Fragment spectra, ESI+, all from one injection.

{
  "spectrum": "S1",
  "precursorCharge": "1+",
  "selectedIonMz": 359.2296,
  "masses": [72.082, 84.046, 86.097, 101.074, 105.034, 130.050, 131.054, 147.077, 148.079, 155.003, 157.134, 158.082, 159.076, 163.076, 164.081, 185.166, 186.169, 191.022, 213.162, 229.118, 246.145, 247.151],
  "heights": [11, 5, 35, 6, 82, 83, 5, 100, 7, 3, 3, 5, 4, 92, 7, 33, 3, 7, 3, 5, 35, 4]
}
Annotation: Ion C16H31N4O5+, likely [M+H]+ of C16H30N4O5; structure open. Class: Polypeptides. Confidence 1.00. Retention 0.5 min.
Peaks:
- m/z 246.145 C10H20N3O4+
- m/z 229.118 C10H17N2O4+
- m/z 185.166 C10H21N2O+
- m/z 163.076 C10H11O2+
- m/z 159.076 C6H11N2O3+
- m/z 158.082 C7H12NO3+
- m/z 147.077 C5H11N2O3+
- m/z 130.050 C5H8NO3+
- m/z 105.034 C7H5O+
- m/z 86.097 C5H12N+
- m/z 84.046 C4H6NO+
- m/z 72.082 C4H10N+

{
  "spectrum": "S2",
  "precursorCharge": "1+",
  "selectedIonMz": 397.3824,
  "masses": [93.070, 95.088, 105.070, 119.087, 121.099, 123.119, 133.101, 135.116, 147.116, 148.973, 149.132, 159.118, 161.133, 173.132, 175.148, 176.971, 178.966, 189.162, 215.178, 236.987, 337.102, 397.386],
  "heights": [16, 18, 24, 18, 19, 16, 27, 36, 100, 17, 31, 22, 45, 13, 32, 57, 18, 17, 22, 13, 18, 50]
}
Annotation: Composition C29H49+; not identified further. Confidence 0.91. Retention 9.1 min.
Peaks:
- m/z 397.386 precursor
- m/z 215.178 C16H23+
- m/z 175.148 C13H19+
- m/z 173.132 C13H17+
- m/z 161.133 C12H17+
- m/z 159.118 C12H15+
- m/z 149.132 C11H17+
- m/z 147.116 C11H15+
- m/z 135.116 C10H15+
- m/z 133.101 C10H13+
- m/z 119.087 C9H11+
- m/z 105.070 C8H9+
- m/z 95.088 C7H11+
- m/z 93.070 C7H9+

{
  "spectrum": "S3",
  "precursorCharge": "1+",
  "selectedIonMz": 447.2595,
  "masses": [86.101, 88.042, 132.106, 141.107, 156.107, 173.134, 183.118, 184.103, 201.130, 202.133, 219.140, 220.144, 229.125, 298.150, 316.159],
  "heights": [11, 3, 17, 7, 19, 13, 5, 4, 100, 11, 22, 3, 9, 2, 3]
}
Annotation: Ion C21H36N4NaO5+, likely [M+Na]+ of C21H36N4O5; structure open. Another ion of the same compound would help confirm this. Confidence 0.93. Retention 3.2 min.
Peaks:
- m/z 229.125 C15H17O2+
- m/z 219.140 C14H19O2+
- m/z 201.130 C14H17O+
- m/z 183.118 C14H15+
- m/z 173.134 C13H17+

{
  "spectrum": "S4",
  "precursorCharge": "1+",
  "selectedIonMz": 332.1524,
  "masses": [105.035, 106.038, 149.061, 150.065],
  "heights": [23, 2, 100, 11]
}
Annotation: [M+NH4]+ of C18H18O5: Diethylene glycol dibenzoate, O=C(OCCOCCOC(=O)c1ccccc1)c1ccccc1. Confidence 0.97. Retention 1.1 min.
Peaks:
- m/z 149.061 C9H9O2+
- m/z 105.035 C7H5O+ benzoyl
Candidates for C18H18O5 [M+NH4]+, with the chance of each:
- Diethylene glycol dibenzoate, O=C(OCCOCCOC(=O)c1ccccc1)c1ccccc1 0.97
- not listed 0.03

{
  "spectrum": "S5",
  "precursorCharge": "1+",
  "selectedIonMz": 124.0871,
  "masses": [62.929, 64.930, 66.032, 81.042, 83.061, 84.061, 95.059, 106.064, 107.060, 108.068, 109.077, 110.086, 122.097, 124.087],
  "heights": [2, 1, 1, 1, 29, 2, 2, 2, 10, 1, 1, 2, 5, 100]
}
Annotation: Composition C6H10N3+; not identified further. Confidence 1.00. Retention 12.2 min.
Peaks:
- m/z 124.087 precursor
- m/z 107.060 C6H7N2+ (loss of NH3)
- m/z 95.059 C5H7N2+ (loss of CH3N)
- m/z 83.061 C4H7N2+ (loss of C2H3N)
- m/z 66.032 C4H4N+ (loss of C2H6N2)

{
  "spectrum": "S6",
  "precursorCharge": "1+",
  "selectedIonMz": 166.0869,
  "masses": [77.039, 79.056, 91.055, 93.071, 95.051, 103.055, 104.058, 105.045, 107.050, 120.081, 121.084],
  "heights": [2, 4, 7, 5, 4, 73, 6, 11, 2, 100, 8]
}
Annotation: Neutral formula C9H11NO2 ([M+H]+); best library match Phenylalanine, SMILES NC(Cc1ccccc1)C(=O)O. Retention 0.5 min.
Peaks:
- m/z 120.081 C8H10N+ phenylalanine immonium
- m/z 103.055 C8H7+ (loss of CH5NO2)
- m/z 95.051 C6H7O+ (loss of C3H5NO)
- m/z 93.071 C7H9+ (loss of C2H3NO2)
- m/z 91.055 C7H7+ benzyl/tropylium
- m/z 79.056 C6H7+ (loss of C3H5NO2)

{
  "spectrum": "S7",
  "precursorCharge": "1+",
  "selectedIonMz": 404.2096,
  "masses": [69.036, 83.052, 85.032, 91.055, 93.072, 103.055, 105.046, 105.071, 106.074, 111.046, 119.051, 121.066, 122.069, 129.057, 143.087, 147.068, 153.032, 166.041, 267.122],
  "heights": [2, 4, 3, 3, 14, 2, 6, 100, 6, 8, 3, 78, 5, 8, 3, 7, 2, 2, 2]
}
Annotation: Composition C22H30NO6+; not identified further. Confidence 1.00. Retention 5.3 min.
Peaks:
- m/z 121.066 C8H9O+
- m/z 111.046 C6H7O2+
- m/z 105.071 C8H9+
- m/z 93.072 C7H9+

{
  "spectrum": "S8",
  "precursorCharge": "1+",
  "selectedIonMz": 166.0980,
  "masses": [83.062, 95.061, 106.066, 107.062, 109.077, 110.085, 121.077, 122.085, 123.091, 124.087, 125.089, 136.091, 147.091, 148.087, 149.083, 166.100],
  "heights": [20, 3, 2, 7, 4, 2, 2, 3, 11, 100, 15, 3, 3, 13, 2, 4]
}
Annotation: Ion C8H12N3O+, likely [M+H]+ of C8H11N3O; structure open. Confidence 0.93. Retention 12.1 min.
Peaks:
- m/z 148.087 C8H10N3+ (loss of H2O)
- m/z 124.087 C6H10N3+ (loss of C2H2O)
- m/z 123.091 C7H11N2+ (loss of HNCO)
- m/z 109.077 C6H9N2+ (loss of C2H3NO)
- m/z 107.062 C6H7N2+ (loss of C2H5NO)
- m/z 83.062 C4H7N2+ (loss of C4H5NO)
Candidates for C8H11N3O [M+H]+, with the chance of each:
- N-(4,6-dimethylpyrimidin-2-yl)acetamide, CC(=O)Nc1nc(C)cc(C)n1 0.05
- N-(2,5-dimethylpyrimidin-4-yl)acetamide, CC(=O)Nc1nc(C)ncc1C (in silico) 0.05
- not listed 0.90

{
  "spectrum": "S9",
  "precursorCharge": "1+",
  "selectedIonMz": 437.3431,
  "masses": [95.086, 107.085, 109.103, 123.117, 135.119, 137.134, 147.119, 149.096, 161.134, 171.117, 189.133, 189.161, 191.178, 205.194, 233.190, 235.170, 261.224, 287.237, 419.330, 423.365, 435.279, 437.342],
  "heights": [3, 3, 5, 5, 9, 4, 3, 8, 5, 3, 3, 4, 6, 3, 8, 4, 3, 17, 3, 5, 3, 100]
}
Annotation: Composition C30H45O2+; not identified further. Confidence 0.94. Retention 8.9 min.
Peaks:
- m/z 437.342 precursor
- m/z 419.330 C30H43O+ (loss of H2O)
- m/z 287.237 C20H31O+
- m/z 261.224 C18H29O+
- m/z 235.170 C15H23O2+
- m/z 233.190 C16H25O+
- m/z 205.194 C15H25+
- m/z 191.178 C14H23+
- m/z 171.117 C13H15+
- m/z 161.134 C12H17+
- m/z 149.096 C10H13O+
- m/z 137.134 C10H17+
- m/z 135.119 C10H15+
- m/z 123.117 C9H15+
- m/z 109.103 C8H13+
- m/z 107.085 C8H11+
- m/z 95.086 C7H11+
Candidates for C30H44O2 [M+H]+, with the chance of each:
- CC1CCC2(C)CCC3(C)C(=CC(=O)C4C5(C)C=CC(=O)C(C)(C)C5CCC43C)C2C1C (in silico) 0.12
- CC1(C)CCC2(C)CCC3(C)C(=CC(=O)C4C5(C)C=CC(=O)C(C)(C)C5CCC43C)C2C1 (in silico) 0.09
- not listed 0.79

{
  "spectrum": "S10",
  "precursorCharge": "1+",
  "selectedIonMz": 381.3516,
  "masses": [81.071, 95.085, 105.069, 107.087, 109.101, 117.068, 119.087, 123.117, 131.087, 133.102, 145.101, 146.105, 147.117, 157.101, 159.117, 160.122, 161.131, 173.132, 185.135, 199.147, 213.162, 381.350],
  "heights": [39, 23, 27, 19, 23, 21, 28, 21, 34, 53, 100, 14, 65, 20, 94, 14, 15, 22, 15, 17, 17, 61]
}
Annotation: Composition C28H45+; not identified further. Confidence 0.97. Retention 9.0 min.
Peaks:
- m/z 381.350 precursor
- m/z 213.162 C16H21+
- m/z 199.147 C15H19+
- m/z 185.135 C14H17+
- m/z 173.132 C13H17+
- m/z 161.131 C12H17+
- m/z 159.117 C12H15+
- m/z 157.101 C12H13+
- m/z 147.117 C11H15+
- m/z 145.101 C11H13+
- m/z 133.102 C10H13+
- m/z 131.087 C10H11+
- m/z 123.117 C9H15+
- m/z 119.087 C9H11+
- m/z 117.068 C9H9+
- m/z 109.101 C8H13+
- m/z 107.087 C8H11+
- m/z 105.069 C8H9+
- m/z 95.085 C7H11+
- m/z 81.071 C6H9+

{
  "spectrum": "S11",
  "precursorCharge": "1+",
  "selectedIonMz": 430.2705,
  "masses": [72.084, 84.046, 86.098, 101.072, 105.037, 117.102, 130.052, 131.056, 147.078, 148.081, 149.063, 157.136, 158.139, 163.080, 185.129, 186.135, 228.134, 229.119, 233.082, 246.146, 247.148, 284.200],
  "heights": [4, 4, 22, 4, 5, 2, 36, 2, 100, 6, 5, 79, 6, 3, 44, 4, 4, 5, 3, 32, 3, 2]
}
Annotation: Ion C19H36N5O6+, likely [M+H]+ of C19H35N5O6; structure open. Class: Polypeptides. Confidence 0.99. Retention 1.1 min.
Peaks:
- m/z 246.146 C10H20N3O4+
- m/z 229.119 C10H17N2O4+
- m/z 185.129 C9H17N2O2+
- m/z 147.078 C5H11N2O3+
- m/z 130.052 C5H8NO3+
- m/z 101.072 C4H9N2O+
- m/z 86.098 C5H12N+
- m/z 84.046 C4H6NO+
Candidates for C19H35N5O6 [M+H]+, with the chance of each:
- CCC(C)C(NC(=O)C(C)N)C(=O)NC(C(=O)NC(CCC(N)=O)C(=O)O)C(C)C (in silico) 0.06
- CC(C)CC(NC(=O)C(C)N)C(=O)NC(C(=O)NC(CCC(N)=O)C(=O)O)C(C)C (in silico) 0.04
- not listed 0.90

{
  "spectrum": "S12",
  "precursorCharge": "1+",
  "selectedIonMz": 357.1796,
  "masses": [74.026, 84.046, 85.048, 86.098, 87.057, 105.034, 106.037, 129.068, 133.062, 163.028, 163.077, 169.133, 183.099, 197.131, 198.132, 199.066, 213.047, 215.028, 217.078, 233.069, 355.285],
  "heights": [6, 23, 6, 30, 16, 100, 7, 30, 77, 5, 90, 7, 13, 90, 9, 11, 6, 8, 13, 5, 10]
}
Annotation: Ion C15H25N4O6+, likely [M+H]+ of C15H24N4O6; structure open. Confidence 0.96. Retention 1.0 min.
Peaks:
- m/z 197.131 C10H17N2O2+
- m/z 183.099 C5H15N2O5+
- m/z 169.133 C9H17N2O+
- m/z 163.077 C10H11O2+
- m/z 133.062 C4H9N2O3+
- m/z 129.068 C5H9N2O2+
- m/z 105.034 C7H5O+
- m/z 87.057 C3H7N2O+
- m/z 86.098 C5H12N+
- m/z 84.046 C4H6NO+
Candidates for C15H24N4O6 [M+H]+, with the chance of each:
- CCC(C)C(NC(=O)C1CCC(=O)N1)C(=O)NC(CC(N)=O)C(=O)O (in silico) 0.16
- CC(C)CC(NC(=O)C1CCC(=O)N1)C(=O)NC(CC(N)=O)C(=O)O (in silico) 0.04
- not listed 0.80

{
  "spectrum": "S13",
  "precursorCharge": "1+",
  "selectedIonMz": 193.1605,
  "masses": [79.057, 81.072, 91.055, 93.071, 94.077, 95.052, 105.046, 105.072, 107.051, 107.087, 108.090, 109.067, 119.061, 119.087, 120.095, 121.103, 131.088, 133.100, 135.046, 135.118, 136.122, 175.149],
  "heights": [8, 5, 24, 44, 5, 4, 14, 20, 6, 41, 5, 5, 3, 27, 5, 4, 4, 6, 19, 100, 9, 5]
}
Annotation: Composition C13H21O+; not identified further. Confidence 0.99. Retention 5.3 min.
Peaks:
- m/z 175.149 C13H19+ (loss of H2O)
- m/z 135.118 C10H15+ (loss of C3H6O)
- m/z 133.100 C10H13+ (loss of C3H8O)
- m/z 119.087 C9H11+ (loss of C4H10O)
- m/z 109.067 C7H9O+ (loss of C6H12)
- m/z 107.087 C8H11+ (loss of C5H10O)
- m/z 107.051 C7H7O+ (loss of C6H14)
- m/z 105.072 C8H9+ (loss of C5H12O)
- m/z 93.071 C7H9+
- m/z 91.055 C7H7+

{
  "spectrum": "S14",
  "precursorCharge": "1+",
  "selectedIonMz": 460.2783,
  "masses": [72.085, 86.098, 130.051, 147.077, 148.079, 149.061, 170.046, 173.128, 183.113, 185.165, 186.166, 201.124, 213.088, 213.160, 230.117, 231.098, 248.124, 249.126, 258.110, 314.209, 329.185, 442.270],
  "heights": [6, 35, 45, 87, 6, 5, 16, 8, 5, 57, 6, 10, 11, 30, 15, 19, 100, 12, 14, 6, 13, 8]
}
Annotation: Ion C20H38N5O7+, likely [M+H]+ of C20H37N5O7; structure open. Confidence 0.99. Retention 0.5 min.
Peaks:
- m/z 442.270 C20H36N5O6+ (loss of H2O)
- m/z 314.209 C15H28N3O4+
- m/z 258.110 C10H16N3O5+
- m/z 248.124 C9H18N3O5+
- m/z 231.098 C9H15N2O5+
- m/z 213.160 C11H21N2O2+
- m/z 213.088 C9H13N2O4+
- m/z 201.124 C9H17N2O3+
- m/z 185.165 C10H21N2O+
- m/z 183.113 C9H15N2O2+
- m/z 173.128 C8H17N2O2+
- m/z 149.061 C9H9O2+
- m/z 147.077 C5H11N2O3+
- m/z 130.051 C5H8NO3+
- m/z 86.098 C5H12N+

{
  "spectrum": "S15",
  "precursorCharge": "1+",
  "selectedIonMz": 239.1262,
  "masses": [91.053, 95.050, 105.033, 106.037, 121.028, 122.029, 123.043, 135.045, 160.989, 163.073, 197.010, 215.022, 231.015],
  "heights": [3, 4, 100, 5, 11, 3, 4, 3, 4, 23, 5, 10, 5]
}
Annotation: Ion C13H19O4+, likely [M+H]+ of C13H18O4; structure open. Confidence 0.97. Retention 5.8 min.
Peaks:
- m/z 121.028 C7H5O2+
- m/z 105.033 C7H5O+
Candidates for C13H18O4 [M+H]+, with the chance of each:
- 1-(2-hydroxypropoxy)propan-2-yl benzoate, CC(O)COCC(C)OC(=O)c1ccccc1 0.12
- 3-(3-hydroxypropoxy)propyl benzoate, O=C(OCCCOCCCO)c1ccccc1 0.09
- 2-(2-hydroxypropoxy)propyl benzoate, CC(O)COC(C)COC(=O)c1ccccc1 0.08
- 1-(1-hydroxypropan-2-yloxy)propan-2-yl benzoate, CC(CO)OCC(C)OC(=O)c1ccccc1 0.05
- 2-(1-hydroxypropan-2-yloxy)propyl benzoate, CC(CO)OC(C)COC(=O)c1ccccc1 0.04
- not listed 0.62

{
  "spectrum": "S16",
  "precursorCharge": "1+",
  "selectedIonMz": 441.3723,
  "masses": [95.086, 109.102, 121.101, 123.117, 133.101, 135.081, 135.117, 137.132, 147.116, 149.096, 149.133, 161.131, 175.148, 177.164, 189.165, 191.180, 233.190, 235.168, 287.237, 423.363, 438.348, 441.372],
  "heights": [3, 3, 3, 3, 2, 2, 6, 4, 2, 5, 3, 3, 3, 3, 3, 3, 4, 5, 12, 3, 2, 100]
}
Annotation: Level 3: C30H48O2 | [M+H]+ | 11-oxo-alpha-amyrin or isomer | CC1CCC2(C)CCC3(C)C(=CC(=O)C4C5(C)CCC(O)C(C)(C)C5CCC43C)C2C1C. Retention 8.9 min.
Peaks:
- m/z 441.372 precursor
- m/z 423.363 C30H47O+ (loss of H2O)
- m/z 287.237 C20H31O+
- m/z 235.168 C15H23O2+
- m/z 233.190 C16H25O+
- m/z 191.180 C14H23+
- m/z 189.165 C14H21+
- m/z 177.164 C13H21+
- m/z 175.148 C13H19+
- m/z 161.131 C12H17+
- m/z 149.133 C11H17+
- m/z 149.096 C10H13O+
- m/z 147.116 C11H15+
- m/z 137.132 C10H17+
- m/z 135.117 C10H15+
- m/z 135.081 C9H11O+
- m/z 133.101 C10H13+
- m/z 123.117 C9H15+
- m/z 121.101 C9H13+
- m/z 109.102 C8H13+
- m/z 95.086 C7H11+

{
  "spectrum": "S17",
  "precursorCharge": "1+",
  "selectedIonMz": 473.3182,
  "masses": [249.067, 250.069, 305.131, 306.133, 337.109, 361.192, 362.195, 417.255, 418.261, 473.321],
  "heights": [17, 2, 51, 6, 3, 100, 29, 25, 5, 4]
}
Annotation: Ion C29H46O3P+, likely [M+H]+ of C29H45O3P; structure open. Class: Benzene and substituted derivatives. Confidence 0.94. Retention 9.3 min.
Peaks:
- m/z 473.321 precursor
- m/z 417.255 C25H38O3P+ (loss of C4H8)
- m/z 361.192 C21H30O3P+
- m/z 305.131 C17H22O3P+
- m/z 249.067 C13H14O3P+
Candidates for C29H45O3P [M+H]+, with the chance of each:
- CC(C)(C)c1ccc(OP(C)(=O)Oc2ccc(C(C)(C)C)cc2C(C)(C)C)c(C(C)(C)C)c1 0.25
- bis(2,4-ditert-butylphenyl) methyl phosphite, COP(Oc1ccc(C(C)(C)C)cc1C(C)(C)C)Oc1ccc(C(C)(C)C)cc1C(C)(C)C 0.14
- Cc1cc(C(C)(C)C)c(OP(O)Oc2ccc(C(C)(C)C)cc2C(C)(C)C)c(C(C)(C)C)c1 0.11
- not listed 0.50

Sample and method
Sample origin: Homo sapiens
Mass spectrometer: maXis
Preparation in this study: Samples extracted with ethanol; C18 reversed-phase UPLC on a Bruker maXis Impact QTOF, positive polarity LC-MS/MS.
Clinical group: healthy late preterm infant
Material: oral cavity swab
Method: C18 RP-UPLC maXis Impact positive mode
